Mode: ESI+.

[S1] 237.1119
83.049:5[C5H7O+] 107.085:7[C8H11+] 109.101:5[C8H13+] 111.044:21[C6H7O2+] 121.101:7 125.059:6[C7H9O2+] 135.116:4[C10H15+] 145.101:5 149.096:4[C10H13O+ loss of C3H4O3] 153.054:21[C8H9O3+ loss of C5H8O] 159.117:8[C12H15+ loss of CH2O4] 163.112:7[C11H15O+ loss of C2H2O3] 177.127:6 181.049:6[C9H9O4+ loss of C4H8] 181.122:11[C11H17O2+ loss of C2O2] 191.106:17[C12H15O2+ loss of CH2O2] 201.163:5 209.117:100[C12H17O3+ loss of CO] 219.138:5 219.174:9 237.111:12[C13H17O4+ precursor]
-> Composition C13H17O4+; not identified further. (p = 0.99). RT = 9.2 min

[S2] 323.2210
79.054:26[C6H7+] 81.070:33[C6H9+] 91.054:41[C7H7+] 93.070:39[C7H9+] 95.085:27[C7H11+] 105.070:35[C8H9+] 107.085:29[C8H11+] 119.085:42[C9H11+] 121.101:65 131.085:35[C10H11+] 133.101:100 135.116:42[C10H15+] 145.101:32 147.116:77[C11H15+] 149.096:15[C10H13O+] 157.101:22[C12H13+] 171.116:31[C13H15+] 189.163:15[C14H21+] 203.179:25[C15H23+] 213.163:89[C16H21+] 231.174:88[C16H23O+ loss of C3H8O3] 323.220:67[C19H31O4+ precursor]
-> Composition C19H31O4+; not identified further. (p = 1.00). RT = 9.1 min

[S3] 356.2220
81.070:9[C6H9+] 95.085:15[C7H11+] 105.070:8[C8H9+] 107.085:13[C8H11+] 109.101:12[C8H13+] 119.086:10[C9H11+] 133.101:9 135.080:8[C9H11O+] 145.101:10 161.132:9[C12H17+] 262.159:10[C19H20N+ loss of C3H10O3] 294.221:95[C21H28N+ loss of CH2O3] 297.184:25[C20H25O2+ loss of C2H5NO] 302.189:17[C22H24N+ loss of 3 H2O] 303.194:12[C19H27O3+ loss of C3H3N] 307.189:10 315.155:14 315.193:24 320.200:81[C22H26NO+ loss of 2 H2O] 321.204:14 338.211:78[C22H28NO2+ loss of H2O] 356.221:100[C22H30NO3+ precursor]
-> Composition C22H30NO3+; not identified further. (p = 0.95). RT = 9.0 min

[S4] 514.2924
86.096:24[C5H12N+] 104.107:88[C5H14NO+] 125.000:11[C2H6O4P+] 184.073:100[C5H15NO4P+] 496.281:8[C26H43NO6P+ loss of H2O] 514.291:13[C26H45NO7P+ precursor]
-> Level 3: LPC 18:5 | C26H44NO7P | [M+H]+. RT = 9.3 min

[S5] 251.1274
81.070:15[C6H9+] 93.070:41[C7H9+] 95.049:56[C6H7O+] 95.085:17[C7H11+] 98.984:75 99.044:20[C5H7O2+] 105.070:19[C8H9+] 107.085:22[C8H11+] 109.065:98[C7H9O+] 109.101:88[C8H13+] 111.080:22[C7H11O+] 119.085:13[C9H11+] 127.111:16[C8H15O+] 135.080:15[C9H11O+] 145.101:56 147.117:17[C11H15+] 163.111:14[C11H15O+ loss of C3H4O3] 173.096:100[C12H13O+ loss of C2H6O3] 191.106:43[C12H15O2+ loss of C2H4O2] 205.158:19 209.117:42[C12H17O3+ loss of C2H2O] 233.153:28
-> Composition C14H19O4+; not identified further. (p = 1.00). RT = 9.2 min

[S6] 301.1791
81.070:4[C6H9+] 85.065:5[C5H9O+] 93.070:4[C7H9+] 95.085:7[C7H11+] 105.070:4[C8H9+] 107.085:5[C8H11+] 119.085:6[C9H11+] 131.086:4[C10H11+] 133.101:5 157.101:6[C12H13+] 171.117:4[C13H15+] 183.117:5[C14H15+] 185.096:4[C13H13O+] 195.117:6[C15H15+] 197.132:9[C15H17+] 199.111:6[C14H15O+] 237.163:15[C18H21+ loss of CH2O2 + H2O] 240.232:27 255.174:6[C18H23O+ loss of CH2O2] 265.158:10[C19H21O+ loss of 2 H2O] 283.168:44[C19H23O2+ loss of H2O] 301.179:100[C19H25O3+ precursor]
-> Composition C19H25O3+; not identified further. (p = 1.00). RT = 9.0 min

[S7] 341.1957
83.049:11[C5H7O+] 101.060:13[C5H9O2+] 107.049:39[C7H7O+] 119.070:8[C5H11O3+] 149.060:40[C9H9O2+] 163.111:28[C11H15O+] 267.122:100[C14H19O5+ loss of C4H10O] 285.132:5[C14H21O6+ loss of C4H8] 323.185:17[C18H27O5+ loss of H2O]
-> Composition C18H29O6+; not identified further. Likely class: Benzene and substituted derivatives. (p = 1.00). RT = 9.3 min

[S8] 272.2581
86.060:5[C4H8NO+] 100.075:14[C5H10NO+] 254.247:100[C16H32NO+ loss of H2O] 272.258:47[C16H34NO2+ precursor]
-> C16H34NO2+; most likely C16H33NO2 as [M+H]+. No structure assigned. (p = 0.80). RT = 9.1 min.
Structure candidates for C16H33NO2 [M+H]+, most likely first: CCCCCCCCCCCCN1CCOC(O)C1 (in silico), p=0.11; not listed, p=0.89

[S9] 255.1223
95.085:6[C7H11+] 107.085:7[C8H11+] 109.101:9[C8H13+] 111.044:8[C6H7O2+] 121.101:7 135.117:4[C10H15+] 137.096:4[C9H13O+] 153.054:12[C8H9O3+] 161.132:4 181.122:6[C11H17O2+ loss of C2H2O3] 191.106:9[C12H15O2+ loss of CH2O2 + H2O] 191.179:11 209.117:100[C12H17O3+ loss of CH2O2] 219.174:7 237.111:36[C13H17O4+ loss of H2O] 237.184:14
-> Composition C13H19O5+; not identified further. (p = 1.00). RT = 9.2 min

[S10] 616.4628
99.080:4[C6H11O+] 115.075:12[C6H11O2+] 117.091:100[C6H13O2+] 175.133:39[C9H19O3+] 233.174:15[C12H25O4+] 447.349:4
-> [M+NH4]+ of C30H62O11: PPG (10), CC(O)COC(C)COC(C)COC(C)COC(C)COC(C)COC(C)COC(C)COC(C)COC(C)CO, or an isomer much like it. Likely class: Organooxygen compounds. (p = 0.95). RT = 9.0 min.
Structure candidates for C30H62O11 [M+NH4]+, most likely first: PPG (10), CC(O)COC(C)COC(C)COC(C)COC(C)COC(C)COC(C)COC(C)COC(C)COC(C)CO, p=0.48; CC(O)COC(C)COC(C)COC(C)COC(C)COCC(C)OCC(C)OCC(C)OCC(C)OCC(C)O, p=0.10; not listed, p=0.42

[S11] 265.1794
95.085:11[C7H11+] 107.085:10[C8H11+] 119.085:11[C9H11+] 131.085:10[C10H11+] 133.101:12 145.101:19 149.096:11[C10H13O+] 159.117:21[C12H15+] 163.112:15[C11H15O+] 173.096:9 173.132:9[C13H17+ loss of C3H8O3] 178.098:13[C11H14O2+•] 179.106:13[C11H15O2+ loss of C5H10O] 187.111:12[C13H15O+ loss of C3H10O2] 189.127:18[C13H17O+ loss of C3H8O2] 191.107:11[C12H15O2+ loss of C4H10O] 201.163:22[C15H21+ loss of CH2O2 + H2O] 211.148:17[C16H19+ loss of 3 H2O] 219.174:53[C15H23O+ loss of CH2O2] 229.158:51[C16H21O+ loss of 2 H2O] 247.169:100[C16H23O2+ loss of H2O] 265.180:17[C16H25O3+ precursor]
-> C16H25O3+; most likely C16H24O3 as [M+H]+. No structure assigned. (p = 0.90). RT = 9.3 min

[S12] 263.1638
81.070:22[C6H9+] 83.085:32 93.070:24[C7H9+] 95.085:22[C7H11+] 105.070:33[C8H9+] 107.085:34[C8H11+] 109.065:38[C7H9O+] 117.070:23[C9H9+] 119.085:47[C9H11+] 131.085:23[C10H11+] 133.101:23 145.101:100 147.117:25[C11H15+] 157.101:37[C12H13+] 159.117:36[C12H15+] 161.096:33[C11H13O+] 173.096:46[C12H13O+ loss of C4H10O2] 199.148:28[C15H19+ loss of CH2O2 + H2O] 201.163:29[C15H21+ loss of CH2O3] 217.158:23[C15H21O+ loss of CH2O2] 245.153:30[C16H21O2+ loss of H2O] 263.163:45[C16H23O3+ precursor]
-> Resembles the [M+H]+ spectrum of Damsin (C=C1C(=O)OC2C1CCC(C)C1CCC(=O)C12C, m/z 249.1485); the precursor differs by +CH2. Ion C16H23O3+, neutral C16H22O3. Probably one more CH2 (methylated form or homolog); the site is not known. The formula is firmer than the structure. RT = 9.2 min

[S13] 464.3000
81.070:3[C6H9+] 93.070:3[C7H9+] 95.085:3[C7H11+] 97.065:3[C6H9O+] 98.096:63[C6H12N+] 105.070:3[C8H9+] 107.085:4[C8H11+] 109.101:3[C8H13+] 119.085:3[C9H11+] 133.101:3 135.080:3[C9H11O+] 150.128:3[C10H16N+] 210.149:11[C12H20NO2+] 228.159:6[C12H22NO3+] 428.277:9[C26H38NO4+ loss of 2 H2O] 429.225:3 446.289:31[C26H40NO5+ loss of H2O] 447.238:3 464.300:100[C26H42NO6+ precursor]
-> Composition C26H42NO6+; not identified further. (p = 0.97). RT = 9.1 min

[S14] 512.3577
81.070:3[C6H9+] 93.069:5[C7H9+] 95.086:4[C7H11+] 105.070:4[C8H9+] 107.086:6[C8H11+] 109.065:4[C7H9O+] 111.080:4[C7H11O+] 119.085:3[C9H11+] 121.065:3[C8H9O+] 121.101:4 133.101:4 135.117:4[C10H15+] 149.132:5[C11H17+] 159.117:5[C12H15+] 177.127:4[C12H17O+] 205.122:9[C13H17O2+] 223.133:6[C13H19O3+] 241.142:8[C13H21O4+] 266.211:20[C16H28NO2+] 476.335:5[C28H46NO5+ loss of 2 H2O] 494.347:70[C28H48NO6+ loss of H2O] 512.359:100[C28H50NO7+ precursor]
-> C28H50NO7+; most likely C28H49NO7 as [M+H]+. No structure assigned. (p = 0.84). RT = 9.3 min

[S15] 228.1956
81.070:41[C6H9+] 83.085:37[C6H11+] 93.070:12[C7H9+] 95.085:100[C7H11+] 97.065:9[C6H9O+] 97.101:29[C7H13+] 105.070:7[C8H9+] 107.085:8[C8H11+] 109.101:65[C8H13+] 111.080:11[C7H11O+] 119.085:19[C9H11+] 123.116:9[C9H15+] 133.101:23 135.116:7[C10H15+ loss of C3H11NO2] 137.096:9 147.116:13[C11H15+ loss of C2H11NO2] 149.132:8[C11H17+ loss of C2H9NO2] 151.148:12[C11H19+ loss of C2H7NO2] 175.148:73[C13H19+ loss of 2 H2O + NH3] 193.158:31[C13H21O+ loss of H2O + NH3] 211.169:9[C13H23O2+ loss of NH3] 228.195:12[C13H26NO2+ precursor]
-> Composition C13H26NO2+; not identified further. Likely class: Fatty Acyls. (p = 1.00). RT = 9.3 min

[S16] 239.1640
81.070:3[C6H9+] 85.065:32[C5H9O+] 93.070:2[C7H9+] 95.085:4[C7H11+] 105.070:2[C8H9+] 107.085:3[C8H11+] 109.065:18[C7H9O+] 109.101:6[C8H13+] 119.085:3[C9H11+] 123.080:2[C8H11O+] 133.101:3 137.096:35[C9H13O+] 151.075:13[C9H11O2+ loss of C5H12O] 151.112:2[C10H15O+ loss of C4H8O2] 155.106:3[C9H15O2+ loss of C5H8O] 165.127:2[C11H17O+ loss of C3H6O2] 179.106:13[C11H15O2+ loss of C3H8O] 193.122:39[C12H17O2+ loss of C2H6O] 193.158:3[C13H21O+ loss of CH2O2] 221.153:38[C14H21O2+ loss of H2O] 221.189:2 239.164:100[C14H23O3+ precursor]
-> C14H23O3+; most likely C14H22O3 as [M+H]+. No structure assigned. (p = 0.98). RT = 9.0 min

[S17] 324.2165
95.085:12[C7H11+] 97.065:17[C6H9O+] 107.086:9[C8H11+] 109.065:9[C7H9O+] 109.101:12[C8H13+] 111.044:12[C6H7O2+] 113.096:17[C7H13O+] 115.112:8[C7H15O+] 145.101:9 151.075:13[C9H11O2+] 155.106:100[C9H15O2+] 205.122:9[C13H17O2+] 231.138:14[C15H19O2+ loss of C3H11NO2] 233.153:11[C15H21O2+ loss of C3H9NO2] 243.174:11[C17H23O+ loss of CH7NO3] 247.169:9[C16H23O2+ loss of C2H7NO2] 249.148:12[C15H21O3+ loss of C3H9NO] 261.184:16[C17H25O2+ loss of CH5NO2] 271.169:16[C18H23O2+ loss of 2 H2O + NH3] 289.178:36[C18H25O3+ loss of H2O + NH3] 307.154:8 307.189:42
-> C18H30NO4+; most likely C18H26O4 as [M+NH4]+. No structure assigned. (p = 0.98). RT = 9.0 min

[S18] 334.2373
85.065:43[C5H9O+] 93.070:11[C7H9+] 95.085:11[C7H11+] 97.065:18[C6H9O+] 107.085:13[C8H11+] 119.086:14[C9H11+] 131.086:10[C10H11+] 135.117:10[C10H15+] 145.101:17 149.096:17[C10H13O+] 159.117:14[C12H15+] 163.111:10[C11H15O+] 183.117:11[C14H15+] 191.106:31[C12H15O2+] 201.126:12[C14H17O+] 232.169:32[C15H22NO+] 246.148:29[C15H20NO2+ loss of C5H12O] 271.170:29 299.164:46 316.227:100[C20H30NO2+ loss of H2O] 317.175:69 334.237:64[C20H32NO3+ precursor]
-> Composition C20H32NO3+; not identified further. (p = 1.00). RT = 8.9 min

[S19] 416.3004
81.070:9[C6H9+] 93.070:5[C7H9+] 95.085:5[C7H11+] 107.085:6[C8H11+] 109.064:5[C7H9O+] 109.101:5[C8H13+] 112.112:7[C7H14N+] 119.085:6[C9H11+] 121.101:6 131.085:4[C10H11+] 133.028:22[C8H5O2+] 133.101:5 145.101:5 157.101:4[C12H13+] 175.111:4[C12H15O+] 187.111:4[C13H15O+] 363.156:5 375.213:5 381.169:5 381.205:5 399.175:13 416.299:100[C22H42NO6+ precursor]
-> Level 3: LDGTS 12:1 | C22H41NO6 | [M+H]+. RT = 9.1 min

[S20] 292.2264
85.065:47[C5H9O+] 95.085:23[C7H11+] 98.984:8 99.080:6[C6H11O+] 107.085:6[C8H11+] 143.085:31[C11H11+] 145.101:9 157.101:25[C12H13+] 159.117:11[C12H15+] 171.117:13 173.132:12[C13H17+] 183.117:22 197.132:15[C15H17+ loss of C3H13NO2] 199.148:100[C15H19+ loss of C3H11NO2] 201.127:28 215.143:7[C15H19O+ loss of C3H11NO] 217.158:10[C15H21O+ loss of C3H9NO] 239.179:25[C18H23+ loss of 2 H2O + NH3] 257.189:76[C18H25O+ loss of H2O + NH3] 275.165:7 275.200:13[C18H27O2+ loss of NH3] 292.227:11[C18H30NO2+ precursor]
-> C18H30NO2+; most likely C18H26O2 as [M+NH4]+. No structure assigned. (p = 0.98). RT = 9.3 min

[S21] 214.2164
81.070:12[C6H9+] 83.086:7[C6H11+] 95.085:18[C7H11+] 97.101:6[C7H13+] 109.101:9[C8H13+] 123.117:3 131.929:2 137.132:1[C10H17+ loss of C3H11NO] 141.000:2 149.940:4 196.206:4[C13H26N+ loss of H2O] 214.216:100[C13H28NO+ precursor]
-> C13H28NO+; most likely C13H27NO as [M+H]+. No structure assigned. (p = 0.98). RT = 8.9 min.
Structure candidates for C13H27NO [M+H]+, most likely first: 2-aminotridec-4-en-1-ol, CCCCCCCCC=CCC(N)CO, p=0.23; 13-aminotridecan-2-one, CC(=O)CCCCCCCCCCCN, p=0.13; 11-(oxiran-2-yl)undecan-1-amine, NCCCCCCCCCCCC1CO1, p=0.08; not listed, p=0.56

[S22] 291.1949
95.085:6[C7H11+] 107.085:8[C8H11+] 119.085:8[C9H11+] 133.101:11 145.101:5 147.117:5[C11H15+] 149.096:6 161.132:5[C12H17+] 171.116:9[C13H15+] 173.132:5[C13H17+] 175.111:14[C12H15O+] 189.127:6[C13H17O+] 203.143:11[C14H19O+ loss of C4H8O2] 211.148:6 213.163:11[C16H21+ loss of C2H6O3] 215.143:7[C15H19O+ loss of C3H8O2] 229.158:14 231.139:5 231.174:31[C16H23O+ loss of C2H4O2] 255.174:18[C18H23O+ loss of 2 H2O] 273.184:100[C18H25O2+ loss of H2O] 291.194:49[C18H27O3+ precursor]
-> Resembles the [M+H]+ spectrum of parthenolide (C=C1C(=O)OC2C1CCC(C)=CCCC1(C)OC21, m/z 249.1485); the precursor differs by +C3H6. That gives C18H26O3 ([M+H]+). Treat the relationship as a lead only. RT = 9.0 min

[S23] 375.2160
81.070:12[C6H9+] 93.070:10[C7H9+] 95.049:8[C6H7O+] 95.085:11[C7H11+] 105.070:8[C8H9+] 107.085:16[C8H11+] 109.065:9[C7H9O+] 109.101:12[C8H13+] 119.085:9[C9H11+] 121.101:9 131.085:8[C10H11+] 135.080:9[C9H11O+] 143.085:8[C11H11+] 145.101:11 147.117:8[C11H15+] 149.096:9[C10H13O+] 157.101:9[C12H13+] 161.096:8[C11H13O+] 171.117:8[C13H15+] 339.194:8[C22H27O3+ loss of 2 H2O] 357.205:17[C22H29O4+ loss of H2O] 375.214:100[C22H31O5+ precursor]
-> Composition C22H31O5+; not identified further. (p = 1.00). RT = 9.1 min

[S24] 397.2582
83.049:7[C5H7O+] 101.060:7[C5H9O2+] 107.049:23[C7H7O+] 119.070:6[C5H11O3+] 149.060:20[C9H9O2+] 163.111:13[C11H15O+] 219.174:12[C15H23O+] 267.122:100[C14H19O5+] 285.132:22[C14H21O6+] 323.184:19[C18H27O5+ loss of C4H10O] 379.312:4
-> C22H37O6+; most likely C22H36O6 as [M+H]+. No structure assigned. (p = 0.91). RT = 9.3 min.
Structure candidates for C22H36O6 [M+H]+, most likely first: CC(C)(C)c1cc(CCC(=O)OCC(CO)(CO)CO)cc(C(C)(C)C)c1O, p=0.44; not listed, p=0.56

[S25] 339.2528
81.070:9[C6H9+] 93.070:36[C7H9+] 95.049:14[C6H7O+] 95.085:7[C7H11+] 99.080:8[C6H11O+] 105.070:13[C8H9+] 107.085:8[C8H11+] 109.101:10[C8H13+] 111.080:9[C7H11O+] 119.085:15[C9H11+] 123.117:9[C9H15+] 127.112:72[C8H15O+] 133.101:100 145.101:13 147.117:8[C11H15+] 155.106:42[C9H15O2+] 159.117:11[C12H15+] 181.122:15[C11H17O2+] 199.148:17 217.159:23 285.220:9[C20H29O+ loss of 3 H2O] 303.231:33[C20H31O2+ loss of 2 H2O]
-> Composition C20H35O4+; not identified further. (p = 0.99). RT = 9.0 min
